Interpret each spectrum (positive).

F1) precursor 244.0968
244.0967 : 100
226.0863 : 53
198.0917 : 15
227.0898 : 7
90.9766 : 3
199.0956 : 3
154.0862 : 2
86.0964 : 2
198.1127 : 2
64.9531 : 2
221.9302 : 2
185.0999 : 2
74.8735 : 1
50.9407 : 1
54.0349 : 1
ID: C14H14NO3+; most likely C14H13NO3 as [M+H]+. No structure assigned. (p = 0.93). Retention time: 2.8 min.
Chance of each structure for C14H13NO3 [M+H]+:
- Pyrenoline B, Cc1cc2cc3c(c(O)c2cn1)C(=O)CCC3O: 10%
- O=C1C=C2C=CC(O)CC23c2ccoc2CCN13: 5%
- none of these: 85%

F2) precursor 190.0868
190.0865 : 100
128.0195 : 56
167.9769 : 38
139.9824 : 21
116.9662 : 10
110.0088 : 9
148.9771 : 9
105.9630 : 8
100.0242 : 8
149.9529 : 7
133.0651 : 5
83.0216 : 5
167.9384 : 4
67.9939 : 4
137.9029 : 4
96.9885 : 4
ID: No annotation. Retention time: 2.9 min.

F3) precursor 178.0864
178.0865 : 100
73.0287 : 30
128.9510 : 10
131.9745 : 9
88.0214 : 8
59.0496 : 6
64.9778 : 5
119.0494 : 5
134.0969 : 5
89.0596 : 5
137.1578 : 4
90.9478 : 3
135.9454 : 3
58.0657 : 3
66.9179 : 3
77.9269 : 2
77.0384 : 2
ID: C10H12NO2+; most likely C10H11NO2 as [M+H]+. No structure assigned. (p = 0.94). Retention time: 2.9 min.

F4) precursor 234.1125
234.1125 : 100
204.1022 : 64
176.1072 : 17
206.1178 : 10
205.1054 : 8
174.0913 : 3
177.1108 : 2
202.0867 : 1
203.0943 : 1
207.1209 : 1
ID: C13H16NO3+; most likely C13H15NO3 as [M+H]+. No structure assigned. (p = 0.76). Retention time: 2.9 min.

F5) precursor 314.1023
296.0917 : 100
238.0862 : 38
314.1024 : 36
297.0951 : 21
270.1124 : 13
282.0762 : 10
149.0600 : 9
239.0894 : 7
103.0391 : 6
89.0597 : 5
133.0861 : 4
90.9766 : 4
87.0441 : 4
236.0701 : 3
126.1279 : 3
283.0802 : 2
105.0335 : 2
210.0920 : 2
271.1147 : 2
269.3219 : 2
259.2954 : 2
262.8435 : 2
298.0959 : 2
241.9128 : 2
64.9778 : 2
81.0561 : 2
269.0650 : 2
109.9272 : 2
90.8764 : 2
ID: C17H16NO5+; most likely C17H15NO5 as [M+H]+. No structure assigned. (p = 0.91). Retention time: 2.9 min.

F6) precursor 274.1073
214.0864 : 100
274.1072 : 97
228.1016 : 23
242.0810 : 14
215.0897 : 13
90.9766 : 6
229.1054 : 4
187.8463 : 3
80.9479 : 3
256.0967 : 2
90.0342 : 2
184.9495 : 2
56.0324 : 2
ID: C15H16NO4+; most likely C15H15NO4 as [M+H]+. No structure assigned. (p = 0.97). Retention time: 3.0 min.
Chance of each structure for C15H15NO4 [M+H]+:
- Pyrenoline A, COC1CC(=O)c2c(cc3cc(C)ncc3c2O)C1O: 11%
- none of these: 89%

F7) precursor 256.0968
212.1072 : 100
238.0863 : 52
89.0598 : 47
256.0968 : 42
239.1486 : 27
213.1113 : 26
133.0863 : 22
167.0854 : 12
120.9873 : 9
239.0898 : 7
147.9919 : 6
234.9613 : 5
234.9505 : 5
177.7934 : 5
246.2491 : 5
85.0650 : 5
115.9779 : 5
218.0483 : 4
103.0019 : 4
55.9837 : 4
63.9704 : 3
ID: C15H14NO3+; most likely C15H13NO3 as [M+H]+. No structure assigned. (p = 0.92). Retention time: 3.0 min.

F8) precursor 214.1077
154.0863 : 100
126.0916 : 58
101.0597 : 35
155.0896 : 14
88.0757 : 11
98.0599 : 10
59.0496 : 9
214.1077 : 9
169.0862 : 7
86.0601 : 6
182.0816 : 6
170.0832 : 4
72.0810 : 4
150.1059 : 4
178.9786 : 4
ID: C10H16NO4+; most likely C10H15NO4 as [M+H]+. No structure assigned. (p = 0.91). Retention time: 3.1 min.

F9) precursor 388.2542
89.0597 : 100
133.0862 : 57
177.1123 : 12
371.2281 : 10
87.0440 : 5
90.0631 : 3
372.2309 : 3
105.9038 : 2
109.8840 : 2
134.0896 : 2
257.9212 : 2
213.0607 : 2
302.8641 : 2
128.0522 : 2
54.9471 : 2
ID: Best structure, with high confidence: Octaethylene glycol, OCCOCCOCCOCCOCCOCCOCCOCCO (C16H34O9, [M+NH4]+). Class: Organooxygen compounds. (p = 0.90). Retention time: 3.1 min.
Chance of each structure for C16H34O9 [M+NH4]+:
- Octaethylene glycol, OCCOCCOCCOCCOCCOCCOCCOCCO: 90%
- none of these: 10%

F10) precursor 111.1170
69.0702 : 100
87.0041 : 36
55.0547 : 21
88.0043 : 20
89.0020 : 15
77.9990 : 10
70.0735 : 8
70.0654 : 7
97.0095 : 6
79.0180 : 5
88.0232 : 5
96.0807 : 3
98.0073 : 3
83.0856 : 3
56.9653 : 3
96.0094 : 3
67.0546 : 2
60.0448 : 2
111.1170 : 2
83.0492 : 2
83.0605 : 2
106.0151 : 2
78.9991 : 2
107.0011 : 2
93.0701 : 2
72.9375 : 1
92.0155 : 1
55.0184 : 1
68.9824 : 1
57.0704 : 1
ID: Ion formula C8H15+; adduct and structure open. (p = 0.99). Retention time: 3.2 min.

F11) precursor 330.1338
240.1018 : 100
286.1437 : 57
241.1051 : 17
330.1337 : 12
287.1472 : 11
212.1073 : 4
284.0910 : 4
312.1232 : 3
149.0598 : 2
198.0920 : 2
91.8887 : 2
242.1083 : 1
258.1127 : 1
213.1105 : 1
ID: C18H20NO5+; most likely C18H19NO5 as [M+H]+. No structure assigned. (p = 0.74). Retention time: 3.3 min.

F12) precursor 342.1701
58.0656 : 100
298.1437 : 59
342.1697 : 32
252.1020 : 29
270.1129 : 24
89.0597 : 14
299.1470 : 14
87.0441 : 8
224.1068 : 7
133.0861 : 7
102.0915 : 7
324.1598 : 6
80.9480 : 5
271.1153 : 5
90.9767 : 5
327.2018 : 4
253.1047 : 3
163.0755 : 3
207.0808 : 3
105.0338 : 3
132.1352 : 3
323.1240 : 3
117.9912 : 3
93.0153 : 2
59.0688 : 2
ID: Ion formula C20H24NO4+; adduct and structure open. (p = 1.00). Retention time: 3.4 min.

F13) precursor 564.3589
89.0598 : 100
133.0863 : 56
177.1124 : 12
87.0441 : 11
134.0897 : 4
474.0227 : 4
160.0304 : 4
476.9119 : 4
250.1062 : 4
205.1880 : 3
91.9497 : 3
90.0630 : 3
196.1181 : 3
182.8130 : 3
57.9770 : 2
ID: [M+NH4]+ of C24H50O13. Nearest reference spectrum dodecaethylene glycol, OCCOCCOCCOCCOCCOCCOCCOCCOCCOCCOCCOCCO; the fit is partial, so an isomer is as likely. Retention time: 3.4 min.

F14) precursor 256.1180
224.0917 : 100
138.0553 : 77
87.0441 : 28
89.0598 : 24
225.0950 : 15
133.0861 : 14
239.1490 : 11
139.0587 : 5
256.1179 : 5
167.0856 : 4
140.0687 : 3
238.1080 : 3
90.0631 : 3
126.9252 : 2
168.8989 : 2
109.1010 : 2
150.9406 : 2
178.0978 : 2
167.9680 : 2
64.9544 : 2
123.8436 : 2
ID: C12H18NO5+; most likely C12H17NO5 as [M+H]+. No structure assigned. (p = 0.94). Retention time: 3.5 min.

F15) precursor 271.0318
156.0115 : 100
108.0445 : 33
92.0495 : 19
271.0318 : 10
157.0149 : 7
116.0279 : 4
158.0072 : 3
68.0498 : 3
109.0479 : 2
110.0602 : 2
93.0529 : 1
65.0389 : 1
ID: C9H10N4O2S2, seen as [M+H]+. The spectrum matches sulfamethizole, Cc1nnc(NS(=O)(=O)c2ccc(N)cc2)s1 (MSI level 2). Retention time: 3.6 min.

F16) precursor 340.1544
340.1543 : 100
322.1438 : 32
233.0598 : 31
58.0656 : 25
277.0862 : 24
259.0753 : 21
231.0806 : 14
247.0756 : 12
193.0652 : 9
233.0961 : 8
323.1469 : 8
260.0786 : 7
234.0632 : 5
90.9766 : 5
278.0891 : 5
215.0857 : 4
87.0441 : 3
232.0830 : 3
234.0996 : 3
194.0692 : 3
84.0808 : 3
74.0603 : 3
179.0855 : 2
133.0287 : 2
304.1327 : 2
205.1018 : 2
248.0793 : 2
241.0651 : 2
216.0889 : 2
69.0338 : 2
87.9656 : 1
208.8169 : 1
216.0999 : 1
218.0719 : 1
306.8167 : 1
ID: C20H22NO4+; most likely C20H21NO4 as [M+H]+. No structure assigned. (p = 0.93). Retention time: 3.7 min.

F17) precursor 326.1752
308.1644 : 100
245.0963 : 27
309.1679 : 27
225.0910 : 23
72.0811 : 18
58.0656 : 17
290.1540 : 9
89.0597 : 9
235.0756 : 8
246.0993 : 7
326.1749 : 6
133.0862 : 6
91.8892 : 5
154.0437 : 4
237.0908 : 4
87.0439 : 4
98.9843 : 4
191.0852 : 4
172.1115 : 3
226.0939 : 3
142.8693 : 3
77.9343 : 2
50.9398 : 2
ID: C20H24NO3+; most likely C20H23NO3 as [M+H]+. No structure assigned. (p = 0.71). Retention time: 3.7 min.

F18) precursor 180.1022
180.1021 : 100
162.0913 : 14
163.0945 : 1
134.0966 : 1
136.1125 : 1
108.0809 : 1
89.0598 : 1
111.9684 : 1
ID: C10H14NO2+; most likely C10H13NO2 as [M+H]+. No structure assigned. (p = 0.97). Retention time: 3.8 min.

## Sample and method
Instrument: Q Exactive
Study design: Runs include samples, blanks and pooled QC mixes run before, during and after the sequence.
Run type: pooled QC
Method: start of sequence
Title: Laboratory UC Berkeley Metabolomics
Tags: metabolomics, LC/MS
Accession: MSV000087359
